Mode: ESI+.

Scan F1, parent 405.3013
(95.0856 | 28) (C7H11+);(145.1013 | 43) (C11H13+);(151.0391 | 100) (C8H7O3+);(151.0755 | 55) (C9H11O2+);(152.0788 | 31);(191.1066 | 33) (C12H15O2+);(192.1102 | 32);(309.2571 | 93) (C23H33+ (C2H8O4 lost))
(355.2636 | 55) (C24H35O2+ (CH6O2 lost));(373.2739 | 33) (C24H37O3+ (CH4O lost))
-> Composition C25H41O4+; not identified further. (p = 1.00). tR 315 s.

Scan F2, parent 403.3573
(69.0702 | 59) (C5H9+);(81.0700 | 54) (C6H9+);(95.0855 | 61) (C7H11+);(109.1012 | 55) (C8H13+);(135.1168 | 52) (C10H15+);(147.1168 | 39) (C11H15+);(161.1326 | 41) (C12H17+);(189.1638 | 46) (C14H21+)
(257.2262 | 69) (C19H29+ (C8H18O2 lost));(385.3467 | 100) (C27H45O+ (H2O lost))
-> Composition C27H47O2+; not identified further. Likely class: Steroids and steroid derivatives. (p = 1.00). tR 308 s.

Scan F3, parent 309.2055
(67.0546 | 52) (C5H7+);(71.0858 | 35) (C5H11+);(81.0701 | 50) (C6H9+);(93.0700 | 36) (C7H9+);(95.0856 | 44) (C7H11+);(107.0856 | 47) (C8H11+);(109.1012 | 47) (C8H13+);(111.0263 | 53)
(165.0911 | 90) (C10H13O2+ (C8H16O2 lost));(291.1964 | 100) (C18H27O3+ (H2O lost))
-> Likely formula C18H28O4 ([M+H]+, ion C18H29O4+). (p = 0.93). tR 310 s.

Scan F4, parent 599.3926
(71.0859 | 4);(81.0702 | 5) (C6H9+);(89.0598 | 19);(133.0860 | 10);(187.1122 | 4) (C13H15O+);(209.1151 | 100) (C10H18NaO3+);(210.1187 | 8);(413.2663 | 57)
(414.2696 | 14);(599.3926 | 68) (C34H56NaO7+ (precursor))
-> Likely formula C34H56O7 ([M+Na]+, ion C34H56NaO7+). Likely class: Steroids and steroid derivatives. (p = 0.93). tR 325 s.

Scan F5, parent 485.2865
(57.0704 | 11);(71.0859 | 9);(81.0701 | 7);(83.0857 | 7);(85.1013 | 6);(95.0856 | 11);(109.1012 | 6) (C8H13+);(155.0105 | 14) (C3H8O5P+)
(313.2732 | 100) (C19H37O3+ (C3H9O6P lost));(314.2766 | 22)
-> Level 3: C22H45O9P | [M+H]+ | LPG 16:0 or isomer. Belongs to lysophosphatidylglycerol. tR 319 s.

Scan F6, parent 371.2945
(81.0701 | 66) (C6H9+);(95.0856 | 34) (C7H11+);(115.0754 | 28) (C6H11O2+);(135.1168 | 42) (C10H15+);(147.1168 | 32) (C11H15+);(149.1326 | 32) (C11H17+);(161.1325 | 70) (C12H17+);(175.1480 | 32) (C13H19+ (C12H20O2 lost))
(235.1692 | 30) (C15H23O2+ (C10H16 lost));(371.2948 | 100) (C25H39O2+ (precursor))
-> Composition C25H39O2+; not identified further. Likely class: Steroids and steroid derivatives. (p = 1.00). tR 306 s.

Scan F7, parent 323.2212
(81.0701 | 55) (C6H9+);(93.0701 | 57) (C7H9+);(95.0857 | 94) (C7H11+);(109.1010 | 53) (C8H13+);(121.1012 | 51) (C9H13+);(149.0964 | 64) (C10H13O+ (C9H18O3 lost));(173.1328 | 76) (C13H17+ (C6H14O4 lost));(259.2056 | 91) (C18H27O+ (CH2O2 + H2O lost))
(305.2105 | 100) (C19H29O3+ (H2O lost));(323.2194 | 52) (C19H31O4+ (precursor))
-> Likely formula C19H30O4 ([M+H]+, ion C19H31O4+). (p = 0.82). tR 295 s.
Chance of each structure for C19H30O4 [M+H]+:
- CC12CCCC1C1CCC(CC(=O)O)C(C)(CC(=O)O)C1CC2 26%
- C=C(C=O)CCC1C(C)(O)CCC2C(C)(C(=O)O)CCCC12C 5%
- not listed 69%

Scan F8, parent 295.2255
(67.0546 | 36) (C5H7+);(69.0702 | 36) (C5H9+);(81.0701 | 46) (C6H9+);(93.0700 | 43) (C7H9+);(95.0493 | 28) (C6H7O+);(95.0856 | 29) (C7H11+);(107.0856 | 34) (C8H11+ (C10H20O3 lost));(109.1013 | 27) (C8H13+ (C10H18O3 lost))
(151.1119 | 57) (C10H15O+ (C8H16O2 lost));(277.2159 | 100) (C18H29O2+ (H2O lost))
-> Composition C18H31O3+; not identified further. Likely class: Fatty Acyls. (p = 1.00). tR 317 s.

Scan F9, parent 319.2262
(81.0701 | 67) (C6H9+);(107.0855 | 43) (C8H11+);(109.1012 | 41) (C8H13+);(121.1012 | 61) (C9H13+ (C11H18O3 lost));(133.1011 | 44) (C10H13+ (C10H18O3 lost));(139.1118 | 67) (C9H15O+ (C11H16O2 lost));(147.1168 | 44) (C11H15+ (C9H16O3 lost));(149.1325 | 43) (C11H17+ (C9H14O3 lost))
(255.2106 | 56) (C19H27+ (CH2O2 + H2O lost));(273.2209 | 100) (C19H29O+ (CH2O2 lost))
-> Composition C20H31O3+; not identified further. Likely class: Prenol lipids. (p = 1.00). tR 294 s.

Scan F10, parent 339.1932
(253.1953 | 5) (C19H25+ (CH3NaO3 lost));(299.1992 | 4);(321.1823 | 100) (C20H26NaO2+ (H2O lost));(322.1857 | 24);(339.1935 | 19) (C20H28NaO3+ (precursor))
-> Likely formula C20H28O3 ([M+Na]+, ion C20H28NaO3+). (p = 0.92). tR 302 s.
Chance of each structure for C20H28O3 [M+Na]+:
- CC(C)(O)c1ccc2c(c1)CCC1C(C)(C(=O)O)CCCC21C 47%
- CC(C)c1ccc2c(c1)C(O)CC1C(C)(C(=O)O)CCCC21C 10%
- not listed 43%

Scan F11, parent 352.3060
(57.0704 | 20) (C4H9+);(71.0859 | 23) (C5H11+);(85.1013 | 24) (C6H13+);(89.0598 | 100);(133.0860 | 37);(177.1123 | 9);(195.1227 | 28) (C8H19O5+ (C10H23N lost));(301.2158 | 8)
(335.2790 | 39) (C18H39O5+ (NH3 lost));(336.2824 | 9)
-> Likely formula C18H38O5 ([M+NH4]+, ion C18H42NO5+). Likely class: Organooxygen compounds. (p = 0.96). tR 313 s.
Chance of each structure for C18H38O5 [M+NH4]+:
- 2-[2-[2-(2-decoxyethoxy)ethoxy]ethoxy]ethanol, CCCCCCCCCCOCCOCCOCCOCCO 37%
- 2-[2-[2-[2-(8-methylnonoxy)ethoxy]ethoxy]ethoxy]ethanol, CC(C)CCCCCCCOCCOCCOCCOCCO 5%
- not listed 58%

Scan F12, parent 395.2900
(69.0704 | 29) (C5H9+);(81.0702 | 50) (C6H9+);(95.0856 | 47) (C7H11+);(107.0855 | 34) (C8H11+);(109.1013 | 38) (C8H13+);(133.1014 | 33) (C10H13+);(145.1012 | 30) (C11H13+);(159.1169 | 31) (C12H15+)
(211.1484 | 64) (C16H19+ (C6H20N2O4 lost));(395.2927 | 100) (C22H39N2O4+ (precursor))
-> Formula only (level 4): ion C22H39N2O4+; adduct uncertain. tR 295 s.

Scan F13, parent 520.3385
(81.0700 | 5) (C6H9+);(86.0966 | 15) (C5H12N+);(95.0856 | 5) (C7H11+);(104.1070 | 49) (C5H14NO+);(107.0857 | 4) (C8H11+);(109.1013 | 7) (C8H13+);(124.9998 | 7) (C2H6O4P+);(184.0734 | 100) (C5H15NO4P+)
(185.0779 | 4);(520.3356 | 8) (C26H51NO7P+ (precursor))
-> LPC 18:2, C26H50NO7P, [M+H]+; lysophosphatidylcholine by its class-specific fragments. tR 302 s.

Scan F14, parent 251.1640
(57.0704 | 42) (C4H9+ (C11H14O3 lost));(81.0701 | 31) (C6H9+ (C9H14O3 lost));(93.0700 | 14) (C7H9+ (C8H14O3 lost));(95.0856 | 26) (C7H11+ (C8H12O3 lost));(109.1014 | 22) (C8H13+ (C7H10O3 lost));(123.1166 | 13) (C9H15+ (C6H8O3 lost));(139.0393 | 15) (C7H7O3+ (C8H16 lost));(195.1017 | 83) (C11H15O3+ (C4H8 lost))
(233.1900 | 14);(251.1630 | 100) (C15H23O3+ (precursor))
-> Likely formula C15H22O3 ([M+H]+, ion C15H23O3+). (p = 0.98). tR 294 s.
Chance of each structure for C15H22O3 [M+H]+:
- 3,5-Di-Tert-Butyl-4-Hydroxybenzoic Acid, CC(C)(C)c1cc(C(=O)O)cc(C(C)(C)C)c1O 15%
- not listed 85%

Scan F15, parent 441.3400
(81.0701 | 15) (C6H9+);(95.0855 | 17) (C7H11+);(107.0856 | 10) (C8H11+);(109.1013 | 15) (C8H13+);(121.1012 | 12) (C9H13+);(123.1168 | 10) (C9H15+);(149.0962 | 100) (C10H13O+);(150.1001 | 10)
(159.1169 | 10) (C12H15+);(423.3263 | 10) (C29H43O2+ (H2O lost))
-> Composition C29H45O3+; not identified further. (p = 1.00). tR 289 s.
Chance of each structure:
- 13'-hydroxy-alpha-tocotrienol, CC(=CCCC(C)=CCCC(C)=CCCC1(C)CCc2c(C)c(O)c(C)c(C)c2O1)CO as [M+H]+ 10%
- CC(C)C1=C2C3CCC4C(C)(CCC5C(C)(C)C(O)CCC54C)C3CCC2(C=O)CC1=O as [M+H]+ 6%
- CC(=CCCC(C)=CCCC(C)=CCCC(C)(O)CCc1c(C)c(O)c(C)c(C)c1O)CO as [M+H-H2O]+ 4%
- CC1C(=O)CCC2C3(C)CCC4CC5CC(C)(C)CCC5(C)CC4(C)C3C(=O)CC12C=O as [M+H]+ 3%
- not listed 77%

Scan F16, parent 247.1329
(99.0441 | 59) (C5H7O2+ (C10H12O lost));(124.0870 | 82);(133.0648 | 20) (C9H9O+ (C6H10O2 lost));(159.1171 | 29) (C12H15+ (C3H4O3 lost));(185.0963 | 24) (C13H13O+ (C2H6O2 lost));(187.1119 | 66) (C13H15O+ (C2H4O2 lost));(201.1274 | 44) (C14H17O+ (CH2O2 lost));(229.1225 | 100) (C15H17O2+ (H2O lost))
(230.1258 | 18);(247.1329 | 76) (C15H19O3+ (precursor))
-> Composition C15H19O3+; not identified further. (p = 1.00). tR 292 s.

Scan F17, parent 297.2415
(67.0546 | 55) (C5H7+);(71.0859 | 70) (C5H11+);(81.0701 | 93) (C6H9+);(95.0856 | 80) (C7H11+);(99.0805 | 69) (C6H11O+ (C12H22O2 lost));(107.0856 | 34) (C8H11+ (C10H22O3 lost));(109.1013 | 53) (C8H13+ (C10H20O3 lost));(147.1168 | 51) (C11H15+ (C7H18O3 lost))
(224.1251 | 34);(279.2317 | 100) (C18H31O2+ (H2O lost))
-> Composition C18H33O3+; not identified further. (p = 1.00). tR 289 s.

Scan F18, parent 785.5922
(81.0700 | 5) (C6H9+);(135.1168 | 7) (C10H15+);(161.1326 | 5) (C12H17+);(195.1379 | 6) (C12H19O2+);(215.1796 | 8) (C16H23+);(221.1538 | 5) (C14H21O2+);(321.2574 | 5) (C24H33+);(339.2684 | 13) (C24H35O+)
(357.2791 | 100) (C24H37O2+);(358.2823 | 22)
-> Composition C48H81O8+; not identified further. Likely class: Steroids and steroid derivatives. (p = 1.00). tR 296 s.
Chance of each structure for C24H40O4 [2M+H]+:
- Hyodeoxycholic acid, CC(CCC(=O)O)C1CCC2C3CC(O)C4CC(O)CCC4(C)C3CCC12C 30%
- ChenoDeoxyCholic acid, CC(CCC(=O)O)C1CCC2C3C(O)CC4CC(O)CCC4(C)C3CCC12C 12%
- CC(CCC(=O)O)C1CCC2C3CCC4CC(O)CCC4(C)C3C(O)CC12C 4%
- not listed 54%

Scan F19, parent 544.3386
(86.0965 | 12) (C5H12N+);(89.0598 | 5);(104.1070 | 25) (C5H14NO+);(125.0000 | 4) (C2H6O4P+);(184.0734 | 100) (C5H15NO4P+);(185.0770 | 5);(187.1119 | 11) (C13H15O+);(199.1693 | 32) (C12H23O2+)
(200.1727 | 27);(544.3436 | 4) (C28H51NO7P+ (precursor))
-> lysophosphatidylcholine; LPC 20:4; C28H50NO7P; [M+H]+. The chain is known only by its carbons and double bonds. tR 303 s.

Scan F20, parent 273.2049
(81.0701 | 53) (C6H9+ (C9H20O4 lost));(95.0856 | 81) (C7H11+ (C8H18O4 lost));(107.0855 | 34) (C8H11+ (C7H18O4 lost));(109.1012 | 37);(121.1012 | 65) (C9H13+ (C6H16O4 lost));(135.1167 | 36) (C10H15+ (C5H14O4 lost));(177.1638 | 96) (C13H21+ (C2H8O4 lost));(187.1481 | 41) (C14H19+ (CH10O4 lost))
(195.1744 | 65) (C13H23O+ (C2H6O3 lost));(273.2041 | 100) (C15H29O4+ (precursor))
-> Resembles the [M+H]+ spectrum of 10-Methoxy-10-oxodecanoic acid (COC(=O)CCCCCCCCC(=O)O, m/z 217.1434); the precursor differs by +C4H8. Likely C15H28O4, observed as [M+H]+. The formula is firmer than the structure. tR 309 s.

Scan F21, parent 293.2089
(67.0546 | 31) (C5H7+);(69.0702 | 35) (C5H9+);(81.0701 | 62) (C6H9+);(95.0855 | 59) (C7H11+ (C11H18O3 lost));(107.0855 | 30) (C8H11+ (C10H18O3 lost));(109.1012 | 36) (C8H13+ (C10H16O3 lost));(121.1014 | 29) (C9H13+ (C9H16O3 lost));(151.1118 | 45) (C10H15O+ (C8H14O2 lost))
(275.1998 | 29) (C18H27O2+ (H2O lost));(293.2106 | 100) (C18H29O3+ (precursor))
-> Composition C18H29O3+; not identified further. Likely class: Fatty Acyls. (p = 1.00). tR 306 s.

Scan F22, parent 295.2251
(67.0547 | 61) (C5H7+);(71.0859 | 53) (C5H11+);(81.0701 | 93) (C6H9+);(93.0699 | 52) (C7H9+);(95.0856 | 77) (C7H11+);(99.0805 | 48) (C6H11O+ (C12H20O2 lost));(107.0856 | 44) (C8H11+ (C10H20O3 lost));(109.1013 | 60) (C8H13+ (C10H18O3 lost))
(133.1014 | 44) (C10H13+ (C8H18O3 lost));(277.2155 | 100) (C18H29O2+ (H2O lost))
-> Composition C18H31O3+; not identified further. (p = 1.00). tR 295 s.

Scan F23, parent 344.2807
(67.0547 | 81) (C5H7+);(69.0703 | 52) (C5H9+);(81.0701 | 100) (C6H9+);(93.0700 | 73) (C7H9+);(95.0856 | 82) (C7H11+);(109.1013 | 89) (C8H13+);(135.1169 | 57) (C10H15+);(163.0756 | 69) (C10H11O2+ (C9H27NO2 lost))
(173.1178 | 83) (C9H17O3+ (C10H21NO lost));(277.2159 | 66) (C18H29O2+ (CH9NO2 lost))
-> Likely formula C19H34O4 ([M+NH4]+, ion C19H38NO4+). Likely class: Fatty Acyls. (p = 0.96). tR 318 s.

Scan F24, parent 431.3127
(60.0449 | 13) (C2H6NO+);(95.0856 | 18) (C7H11+);(106.0499 | 58) (C3H8NO3+);(145.0609 | 100) (C5H9N2O3+);(149.0962 | 14) (C10H13O+);(280.2631 | 17) (C18H34NO+ (C4H9NO5 lost));(298.2737 | 26) (C18H36NO2+ (C4H7NO4 lost));(326.2690 | 32) (C19H36NO3+ (C3H7NO3 lost))
(395.2921 | 16) (C22H39N2O4+ (2 H2O lost));(413.3005 | 34) (C22H41N2O5+ (H2O lost))
-> Likely formula C22H42N2O6 ([M+H]+, ion C22H43N2O6+). Likely class: Carboxylic acids and derivatives. (p = 0.95). tR 311 s.
Chance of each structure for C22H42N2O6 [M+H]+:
- N-3-hydroxy-13-methyl-hexadecanoyl glycyl-serine, CC(C)CCCCCCCCCCCC(O)CC(=O)NCC(=O)NC(CO)C(=O)O 30%
- CCCCCCCCCCCCCCC(O)CC(=O)NCC(=O)NC(CO)C(=O)O (in silico) 3%
- CCCC(C)CCCCCCCCCC(O)CC(=O)NCC(=O)NC(CO)C(=O)O 3%
- not listed 64%

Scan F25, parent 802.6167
(215.1796 | 4) (C16H23+);(339.2683 | 11) (C24H35O+);(355.2632 | 7) (C24H35O2+);(356.2665 | 8);(357.2790 | 100) (C24H37O2+);(358.2823 | 24);(375.2888 | 8) (C24H39O3+);(409.3139 | 5) (C21H45O7+)
(410.3251 | 7) (C24H44NO4+);(413.2663 | 7) (C26H37O4+)
-> Composition C48H84NO8+; not identified further. This ion alone may not settle the call. (p = 0.94). tR 298 s.

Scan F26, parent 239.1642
(95.0856 | 4);(123.0804 | 5) (C8H11O+ (C6H12O2 lost));(161.1327 | 4) (C12H17+ (C2H6O3 lost));(179.1431 | 100) (C12H19O+ (C2H4O2 lost));(180.1463 | 14);(193.1587 | 10) (C13H21O+ (CH2O2 lost));(221.1538 | 4);(239.1641 | 39) (C14H23O3+ (precursor))
-> Composition C14H23O3+; not identified further. (p = 1.00). tR 311 s.

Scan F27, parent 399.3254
(81.0701 | 49) (C6H9+);(95.0856 | 55) (C7H11+);(109.1013 | 40) (C8H13+);(121.1012 | 34) (C9H13+);(135.1168 | 44) (C10H15+);(147.1169 | 35) (C11H15+);(149.1326 | 34) (C11H17+);(161.1326 | 43) (C12H17+)
(215.1797 | 38) (C16H23+ (C11H20O2 lost));(399.3260 | 100) (C27H43O2+ (precursor))
-> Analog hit: ChenoDeoxyCholic acid | CC(CCC(=O)O)C1CCC2C3C(O)CC4CC(O)CCC4(C)C3CCC12C | [M+H-2H2O]+ | delta +42.0470 | +C3H6. Ion formula C27H43O2+. The link is tentative. tR 320 s.

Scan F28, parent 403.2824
(81.0701 | 16) (C6H9+);(95.0856 | 16) (C7H11+);(109.1013 | 14) (C8H13+);(135.1169 | 10) (C10H15+);(147.1169 | 12) (C11H15+);(151.0755 | 100) (C9H11O2+);(177.0911 | 11) (C11H13O2+);(191.1068 | 56) (C12H15O2+)
(197.0807 | 10) (C10H13O4+);(205.1227 | 13) (C13H17O2+ (C12H22O2 lost))
-> Likely formula C25H38O4 ([M+H]+, ion C25H39O4+). Likely class: Prenol lipids. (p = 0.73). tR 316 s.

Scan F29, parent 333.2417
(81.0701 | 3);(83.0857 | 3);(149.0600 | 18) (C9H9O2+ (C12H24O lost));(149.0963 | 100) (C10H13O+ (C11H20O2 lost));(150.0996 | 10);(151.0755 | 11) (C9H11O2+ (C12H22O lost));(177.0911 | 4) (C11H13O2+ (C10H20O lost));(189.0911 | 4) (C12H13O2+ (C9H20O lost))
(191.1067 | 5) (C12H15O2+ (C9H18O lost))
-> Composition C21H33O3+; not identified further. (p = 1.00). tR 299 s.

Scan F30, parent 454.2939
(57.0704 | 16) (C4H9+);(62.0605 | 29) (C2H8NO+);(71.0858 | 14) (C5H11+);(81.0701 | 12) (C6H9+);(95.0856 | 16) (C7H11+);(109.1012 | 13) (C8H13+);(155.0104 | 25) (C3H8O5P+);(299.2576 | 27) (C18H35O3+ (C3H10NO4P lost))
(313.2730 | 100) (C19H37O3+ (C2H8NO4P lost));(314.2765 | 23)
-> lysophosphatidylethanolamine; LPE 16:0; C21H44NO7P; [M+H]+. The spectrum gives chain length, not branching or attachment site. tR 307 s.

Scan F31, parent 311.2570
(67.0546 | 55) (C5H7+);(69.0703 | 44) (C5H9+);(71.0859 | 51) (C5H11+);(81.0701 | 92) (C6H9+);(95.0856 | 90) (C7H11+);(99.0805 | 39) (C6H11O+);(109.1013 | 53) (C8H13+);(121.1013 | 39) (C9H13+ (C10H22O3 lost))
(279.2315 | 100) (C18H31O2+ (CH4O lost));(298.0559 | 79)
-> Composition C19H35O3+; not identified further. (p = 1.00). tR 316 s.

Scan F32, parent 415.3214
(81.0701 | 33) (C6H9+);(95.0855 | 44) (C7H11+);(109.1012 | 28) (C8H13+);(119.0856 | 29) (C9H11+);(121.1012 | 29) (C9H13+);(147.1168 | 27) (C11H15+);(255.2104 | 40) (C19H27+ (C8H16O3 lost));(397.3103 | 100) (C27H41O2+ (H2O lost))
(398.3138 | 30);(415.3210 | 70) (C27H43O3+ (precursor))
-> Composition C27H43O3+; not identified further. Likely class: Steroids and steroid derivatives. (p = 1.00). tR 303 s.

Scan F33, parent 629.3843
(187.1117 | 52) (C13H15O+);(188.1151 | 5);(199.1116 | 3);(269.1896 | 5) (C19H25O+);(315.1952 | 100) (C20H27O3+);(316.1985 | 19)
-> Composition C40H53O6+; not identified further. Likely class: Prenol lipids. (p = 0.96). tR 306 s.

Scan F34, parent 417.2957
(60.0448 | 15) (C2H6NO+);(81.0700 | 21) (C6H9+);(95.0855 | 18) (C7H11+);(106.0499 | 54) (C3H8NO3+);(145.0608 | 100) (C5H9N2O3+);(149.0961 | 22) (C10H13O+);(237.2211 | 23) (C16H29O+ (C5H12N2O5 lost));(312.2526 | 29) (C18H34NO3+ (C3H7NO3 lost))
(399.2840 | 16) (C21H39N2O5+ (H2O lost));(399.3265 | 31)
-> Likely formula C21H40N2O6 ([M+H]+, ion C21H41N2O6+). Likely class: Carboxylic acids and derivatives. (p = 0.98). tR 305 s.
Chance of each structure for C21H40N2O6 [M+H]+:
- CCCCCCCCCCCCCC(O)CC(=O)NCC(=O)NC(CO)C(=O)O (in silico) 12%
- CC(C)CCCCCCCCCCC(O)CC(=O)NCC(=O)NC(CO)C(=O)O (in silico) 6%
- not listed 82%

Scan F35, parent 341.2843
(81.0701 | 23) (C6H9+);(85.0650 | 21) (C5H9O+);(95.0856 | 26) (C7H11+);(109.1013 | 25) (C8H13+);(135.1169 | 20) (C10H15+);(213.1641 | 29) (C16H21+ (C8H16O lost));(264.2683 | 42);(323.2732 | 100) (C24H35+ (H2O lost))
(324.2766 | 30);(341.2844 | 83) (C24H37O+ (precursor))
-> Composition C24H37O+; not identified further. Likely class: Steroids and steroid derivatives. (p = 1.00). tR 322 s.

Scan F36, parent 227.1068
(91.0543 | 15) (C7H7+ (C8H8O2 lost));(117.0699 | 27) (C9H9+ (C6H6O2 lost));(121.0649 | 13) (C8H9O+ (C7H6O lost));(123.0443 | 5) (C7H7O2+ (C8H8 lost));(131.0855 | 6) (C10H11+ (C5H4O2 lost));(143.0856 | 8) (C11H11+ (C4H4O2 lost));(149.0599 | 24) (C9H9O2+ (C6H6 lost));(150.0625 | 6)
(167.0856 | 8) (C13H11+ (C2H4O2 lost));(227.1069 | 100) (C15H15O2+ (precursor))
-> Composition C15H15O2+; not identified further. (p = 1.00). tR 289 s.

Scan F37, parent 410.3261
(81.0701 | 9) (C6H9+);(95.0856 | 8) (C7H11+);(135.1168 | 11) (C10H15+);(149.1326 | 8) (C11H17+);(161.1326 | 8) (C12H17+);(195.1380 | 8) (C12H19O2+);(215.1797 | 12) (C16H23+ (C8H21NO4 lost));(339.2684 | 13) (C24H35O+ (H9NO3 lost))
(357.2791 | 100) (C24H37O2+ (2 H2O + NH3 lost));(358.2824 | 29)
-> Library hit: Deoxycholic acid; C24H40O4; [M+NH4]+; CC(CCC(=O)O)C1CCC2C3CCC4CC(O)CCC4(C)C3CC(O)C12C. Could also be ChenoDeoxyCholic acid (CC(CCC(=O)O)C1CCC2C3C(O)CC4CC(O)CCC4(C)C3CCC12C). tR 297 s.

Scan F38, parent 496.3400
(69.0702 | 16) (C5H9+);(81.0701 | 23) (C6H9+);(95.0856 | 28) (C7H11+);(97.1012 | 16) (C7H13+);(104.1070 | 44) (C5H14NO+);(109.1012 | 21) (C8H13+);(149.0962 | 31) (C10H13O+);(184.0734 | 100) (C5H15NO4P+)
(299.2576 | 96) (C18H35O3+ (C6H16NO4P lost));(300.2610 | 19)
-> Lipid: LPC 16:0 (C24H50NO7P, [M+H]+). Branching and the place of the chain on the backbone are not determined. tR 307 s.

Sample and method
Species: Rattus norvegicus
MS platform: Q Exactive
Study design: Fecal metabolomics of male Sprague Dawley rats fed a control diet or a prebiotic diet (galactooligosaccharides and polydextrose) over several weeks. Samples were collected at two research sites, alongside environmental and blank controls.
Run details: material: feces
Title: ONR RatStudy
